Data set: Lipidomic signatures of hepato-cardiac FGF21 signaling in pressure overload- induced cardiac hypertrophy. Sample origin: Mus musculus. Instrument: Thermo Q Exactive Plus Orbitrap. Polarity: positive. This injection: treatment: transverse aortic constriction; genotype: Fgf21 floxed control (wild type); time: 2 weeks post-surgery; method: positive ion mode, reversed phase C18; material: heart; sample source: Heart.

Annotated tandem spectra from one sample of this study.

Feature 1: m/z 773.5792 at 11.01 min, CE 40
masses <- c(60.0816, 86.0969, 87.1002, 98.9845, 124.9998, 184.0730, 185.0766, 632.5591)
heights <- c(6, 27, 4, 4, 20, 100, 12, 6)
ann <- c("C3H10N+", "C5H12N+", NA, "H4O4P+", "C2H6O4P+", NA, NA, NA)
Assignment: The ion is C42H82N2O8P+. Another ion of the same compound would help confirm this. Estimated probability 0.96.

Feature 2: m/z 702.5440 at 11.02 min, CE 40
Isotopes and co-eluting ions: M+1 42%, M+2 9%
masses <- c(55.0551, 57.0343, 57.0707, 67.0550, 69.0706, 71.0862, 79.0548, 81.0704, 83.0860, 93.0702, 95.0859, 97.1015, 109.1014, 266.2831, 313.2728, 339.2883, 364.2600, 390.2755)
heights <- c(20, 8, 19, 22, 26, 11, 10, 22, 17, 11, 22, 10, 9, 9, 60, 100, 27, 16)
ann <- c("C4H7+", "C3H5O+", "C4H9+", "C5H7+", "C5H9+", "C5H11+", "C6H7+", "C6H9+", "C6H11+", "C7H9+", "C7H11+", "C7H13+", "C8H13+", NA, "C19H37O3+", "C21H39O3+", "C18H39NO4P+", NA)
Assignment: [M+H]+ of PE O-34:2, C39H76NO7P. Estimated probability 0.94.

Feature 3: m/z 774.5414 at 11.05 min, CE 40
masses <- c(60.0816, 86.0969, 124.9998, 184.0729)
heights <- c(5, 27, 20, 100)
ann <- c("C3H10N+", "C5H12N+", NA, NA)
Assignment: The ion is C43H78NNaO7P+. Class: Glycerophospholipids. Another ion of the same compound would help confirm this. Estimated probability 0.92.
